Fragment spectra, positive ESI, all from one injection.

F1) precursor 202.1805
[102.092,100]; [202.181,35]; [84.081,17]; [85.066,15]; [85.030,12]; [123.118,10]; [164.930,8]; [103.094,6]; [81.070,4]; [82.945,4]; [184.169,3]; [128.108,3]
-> Peaks explained: 128.108 C7H14NO+, 123.118 C9H15+, 102.092 C5H12NO+, 85.066 C5H9O+, 84.081 C5H10N+, 81.070 C6H9+. C11H23NO2, seen as [M+H]+. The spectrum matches 4-Hydroxy-1-(2-hydroxyethyl)-2,2,6,6-tetramethylpiperidine, C(CO)N1C(C)(C)CC(O)CC1(C)C (MSI level 2). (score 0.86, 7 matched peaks). Retention time: 16 s.

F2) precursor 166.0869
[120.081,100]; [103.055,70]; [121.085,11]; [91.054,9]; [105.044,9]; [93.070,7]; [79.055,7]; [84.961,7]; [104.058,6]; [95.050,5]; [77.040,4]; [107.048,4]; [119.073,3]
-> Neutral losses: CH2O2 (formic acid (or H2O + CO)) to 120.081. Diagnostic: 120.081 phenylalanine immonium. [M+H]+, C9H11NO2, NC(Cc1ccccc1)C(=O)O, Phenylalanine [level 2]. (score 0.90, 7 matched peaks). Retention time: 27 s.

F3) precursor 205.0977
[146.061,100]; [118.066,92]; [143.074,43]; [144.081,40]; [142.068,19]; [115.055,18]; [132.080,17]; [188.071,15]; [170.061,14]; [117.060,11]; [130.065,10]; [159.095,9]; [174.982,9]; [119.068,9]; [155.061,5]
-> The precursor loses H3N (ammonia) to 188.071. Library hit: Tryptophan; C11H12N2O2; [M+H]+; NC(Cc1c[nH]c2ccccc12)C(=O)O. Isomers are not excluded. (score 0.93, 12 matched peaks). Retention time: 47 s.

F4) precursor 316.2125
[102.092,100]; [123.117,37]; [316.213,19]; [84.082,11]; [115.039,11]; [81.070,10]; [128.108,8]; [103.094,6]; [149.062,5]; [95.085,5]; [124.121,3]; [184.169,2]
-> Fragment formulas: 128.108 C7H14NO+, 123.117 C9H15+, 115.039 C5H7O3+, 102.092 C5H12NO+, 84.082 C5H10N+, 81.070 C6H9+. Likely formula C16H29NO5 ([M+H]+, ion C16H30NO5+). Estimated probability 0.91. Retention time: 138 s.
Candidates for C16H29NO5 [M+H]+, with the chance of each: COC(=O)CCC(=O)OCCN1C(C)(C)CC(O)CC1(C)C (0.11); CC1(C)CC(OC(=O)CCCC(=O)O)CC(C)(C)N1CCO (in silico) (0.03); COC(=O)CCC(=O)OC1CC(C)(C)N(CCO)C(C)(C)C1 (in silico) (0.03); none of these (0.83)

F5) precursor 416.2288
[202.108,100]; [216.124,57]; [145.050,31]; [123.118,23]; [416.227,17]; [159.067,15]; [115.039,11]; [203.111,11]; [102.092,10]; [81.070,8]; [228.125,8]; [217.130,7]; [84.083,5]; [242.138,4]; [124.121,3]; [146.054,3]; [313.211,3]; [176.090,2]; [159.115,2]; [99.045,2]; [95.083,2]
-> Likely formula C20H33NO8 ([M+H]+, ion C20H34NO8+). Estimated probability 0.94. Retention time: 174 s.

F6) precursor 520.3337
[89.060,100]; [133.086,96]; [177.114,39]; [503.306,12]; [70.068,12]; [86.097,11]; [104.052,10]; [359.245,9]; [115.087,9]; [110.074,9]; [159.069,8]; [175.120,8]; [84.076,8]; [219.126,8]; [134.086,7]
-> Fragments: 359.245 C19H35O6+, 177.114 C8H17O4+, 133.086 C6H13O3+, 89.060 C4H9O2+. Best structure, with high confidence: undecaethylene glycol, OCCOCCOCCOCCOCCOCCOCCOCCOCCOCCOCCO (C22H46O12, [M+NH4]+). Likely class: Organooxygen compounds. Estimated probability 0.92. Retention time: 192 s.
Candidates for C22H46O12 [M+NH4]+, with the chance of each: undecaethylene glycol, OCCOCCOCCOCCOCCOCCOCCOCCOCCOCCOCCO (0.92); none of these (0.08)

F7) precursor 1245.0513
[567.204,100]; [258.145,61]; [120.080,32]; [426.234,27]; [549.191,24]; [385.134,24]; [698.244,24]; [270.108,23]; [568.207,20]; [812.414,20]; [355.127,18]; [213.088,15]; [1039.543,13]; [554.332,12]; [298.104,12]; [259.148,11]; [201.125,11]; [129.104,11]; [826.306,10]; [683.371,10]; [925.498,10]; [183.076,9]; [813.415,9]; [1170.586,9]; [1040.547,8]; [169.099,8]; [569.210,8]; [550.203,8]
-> No annotation. Retention time: 303 s.

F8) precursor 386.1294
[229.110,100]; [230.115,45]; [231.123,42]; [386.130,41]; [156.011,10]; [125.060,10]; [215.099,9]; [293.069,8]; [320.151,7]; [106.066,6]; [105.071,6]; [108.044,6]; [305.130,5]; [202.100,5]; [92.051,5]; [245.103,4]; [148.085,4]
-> Likely formula C18H19N5O3S ([M+H]+, ion C18H20N5O3S+). Likely class: Benzene and substituted derivatives. Estimated probability 0.98. Retention time: 317 s.
Candidates for C18H19N5O3S [M+H]+, with the chance of each: Nc1ccc(S(=O)(=O)Nc2nc3ccccc3nc2N2CCOCC2)cc1 (0.11); none of these (0.89)

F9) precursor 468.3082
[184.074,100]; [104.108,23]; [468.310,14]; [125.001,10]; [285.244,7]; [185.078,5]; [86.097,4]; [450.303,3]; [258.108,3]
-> Fragment formulas: 184.074 C5H15NO4P+, 104.108 C5H14NO+. Lipid: LPC 14:0 (C22H46NO7P, [M+H]+). Retention time: 349 s.

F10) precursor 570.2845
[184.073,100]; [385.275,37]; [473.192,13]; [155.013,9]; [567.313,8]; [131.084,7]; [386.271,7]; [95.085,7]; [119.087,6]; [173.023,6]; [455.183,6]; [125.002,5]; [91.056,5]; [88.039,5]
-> Main product ions: 386.271 C24H36NO3+, 119.087 C9H11+, 95.085 C7H11+. Composition C28H45NO9P+; not identified further. Likely class: Glycerophospholipids. Estimated probability 0.91. Retention time: 369 s.

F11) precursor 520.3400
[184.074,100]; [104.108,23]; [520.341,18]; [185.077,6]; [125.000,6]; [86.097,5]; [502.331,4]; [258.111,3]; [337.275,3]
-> Peaks explained: 184.074 C5H15NO4P+, 125.000 C2H6O4P+, 104.108 C5H14NO+, 86.097 C5H12N+. LPC 18:2, C26H50NO7P, [M+H]+; lysophosphatidylcholine by its class-specific fragments. Retention time: 372 s.

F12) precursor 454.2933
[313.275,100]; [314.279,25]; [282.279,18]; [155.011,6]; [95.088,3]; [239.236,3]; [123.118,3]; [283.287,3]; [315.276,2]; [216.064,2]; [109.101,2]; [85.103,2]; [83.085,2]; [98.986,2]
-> Assigned ions: 313.275 C19H37O3+, 282.279 C18H36NO+, 155.011 C3H8O5P+. Lipid: LPE 16:0 (C21H44NO7P, [M+H]+). Retention time: 382 s.

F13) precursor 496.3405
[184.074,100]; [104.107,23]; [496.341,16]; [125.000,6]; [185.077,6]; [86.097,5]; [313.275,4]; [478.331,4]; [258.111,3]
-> Main product ions: 313.275 C19H37O3+, 184.074 C5H15NO4P+, 125.000 C2H6O4P+, 104.107 C5H14NO+, 86.097 C5H12N+. LPC 16:0, C24H50NO7P, [M+H]+; lysophosphatidylcholine by its class-specific fragments. Retention time: 384 s.

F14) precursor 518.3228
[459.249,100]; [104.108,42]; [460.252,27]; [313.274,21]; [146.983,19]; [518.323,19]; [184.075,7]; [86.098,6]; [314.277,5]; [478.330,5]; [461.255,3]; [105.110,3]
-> Assigned ions: 459.249 C21H41NaO7P+, 313.274 C19H37O3+, 104.108 C5H14NO+. C24H50NO7P, [M+Na]+: LPC 16:0 or an isomer (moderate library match). The spectrum gives chain length, not branching or attachment site. Class: lysophosphatidylcholine. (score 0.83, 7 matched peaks). Retention time: 384 s.

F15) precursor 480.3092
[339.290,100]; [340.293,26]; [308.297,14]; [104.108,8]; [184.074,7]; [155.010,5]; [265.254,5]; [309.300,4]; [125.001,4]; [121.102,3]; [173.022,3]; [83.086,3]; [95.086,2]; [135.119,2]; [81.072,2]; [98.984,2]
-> Main product ions: 339.290 C21H39O3+, 308.297 C20H38NO+. Composition C23H47NO7P+; not identified further. Likely class: Glycerophospholipids. Estimated probability 1.00. Retention time: 392 s.

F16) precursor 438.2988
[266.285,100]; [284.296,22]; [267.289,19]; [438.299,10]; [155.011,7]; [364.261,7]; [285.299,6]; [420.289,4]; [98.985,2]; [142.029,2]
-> Losses: H2O (water) to 420.289. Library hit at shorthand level: LPE O-16:1 | C21H44NO6P | [M+H]+. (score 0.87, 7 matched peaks). Retention time: 392 s.

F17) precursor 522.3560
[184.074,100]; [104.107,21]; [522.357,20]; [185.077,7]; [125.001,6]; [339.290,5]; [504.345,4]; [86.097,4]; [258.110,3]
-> Assigned ions: 184.074 C5H15NO4P+, 125.001 C2H6O4P+, 104.107 C5H14NO+. lysophosphatidylcholine; LPC 18:1; C26H52NO7P; [M+H]+. The chain is known only by its carbons and double bonds. Retention time: 393 s.

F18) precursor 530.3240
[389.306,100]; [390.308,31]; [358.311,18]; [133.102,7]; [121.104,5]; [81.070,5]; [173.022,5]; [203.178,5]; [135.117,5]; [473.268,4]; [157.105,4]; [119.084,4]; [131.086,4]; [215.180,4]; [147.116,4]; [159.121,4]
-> Fragments: 389.306 C25H41O3+, 358.311 C24H40NO+, 173.022 C3H10O6P+, 135.117 C10H15+, 133.102 C10H13+, 81.070 C6H9+. LPE 22:4, C27H48NO7P, [M+H]+; lysophosphatidylethanolamine by its class-specific fragments. Retention time: 397 s.

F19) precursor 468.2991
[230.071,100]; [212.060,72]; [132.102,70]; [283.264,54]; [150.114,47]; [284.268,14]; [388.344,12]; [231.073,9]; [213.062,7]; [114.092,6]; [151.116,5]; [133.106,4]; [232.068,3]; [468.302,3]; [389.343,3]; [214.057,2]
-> Peaks explained: 388.344 C22H46NO4+, 283.264 C18H35O2+, 230.071 C6H16NO6S+, 212.060 C6H14NO5S+, 150.114 C6H16NO3+, 132.102 C6H14NO2+. Likely formula C22H45NO7S ([M+H]+, ion C22H46NO7S+). Estimated probability 0.94. Retention time: 412 s.
Candidates for C22H45NO7S [M+H]+, with the chance of each: CCCCCCCCCCCCCCCC(=O)OCCN(CCO)CCOS(=O)(=O)O (in silico) (0.22); none of these (0.78)

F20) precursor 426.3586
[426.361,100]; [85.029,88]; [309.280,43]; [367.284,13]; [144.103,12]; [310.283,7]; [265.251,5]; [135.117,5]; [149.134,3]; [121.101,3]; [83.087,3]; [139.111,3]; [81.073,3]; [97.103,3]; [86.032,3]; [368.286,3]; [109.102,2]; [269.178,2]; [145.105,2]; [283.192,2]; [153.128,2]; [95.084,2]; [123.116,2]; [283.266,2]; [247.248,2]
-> Fragments: 309.280 C20H37O2+, 85.029 C4H5O2+. Fragments are those of a acylcarnitine. Mass fits CAR 18:1, C25H47NO4, as [M+H]+. The chain is known only by its carbons and double bonds. Retention time: 416 s.

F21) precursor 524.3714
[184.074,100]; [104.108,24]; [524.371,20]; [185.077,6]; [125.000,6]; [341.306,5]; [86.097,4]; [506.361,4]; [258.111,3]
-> Assigned ions: 184.074 C5H15NO4P+, 104.108 C5H14NO+. [M+H]+ of LPC 18:0, C26H54NO7P (rule-based lipid annotation). Branching and the place of the chain on the backbone are not determined. Retention time: 421 s.

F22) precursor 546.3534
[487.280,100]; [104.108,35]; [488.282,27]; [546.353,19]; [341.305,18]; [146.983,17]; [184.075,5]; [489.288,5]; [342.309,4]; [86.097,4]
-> Losses: C3H9N (trimethylamine) to 487.280. Diagnostic: 104.108 choline. C26H54NO7P, seen as [M+Na]+: LPC 18:0. The spectrum gives chain length, not branching or attachment site. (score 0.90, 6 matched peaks). Retention time: 421 s.

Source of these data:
Organism or sample type: Mus musculus
Mass spectrometer: impact
Preparation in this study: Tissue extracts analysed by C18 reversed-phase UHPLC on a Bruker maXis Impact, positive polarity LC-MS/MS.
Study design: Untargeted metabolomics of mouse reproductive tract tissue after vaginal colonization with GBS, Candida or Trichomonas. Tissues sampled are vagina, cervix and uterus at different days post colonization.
Sample metadata: method: C18 RP-UHPLC positive maXis Impact; material: cervix
Tags: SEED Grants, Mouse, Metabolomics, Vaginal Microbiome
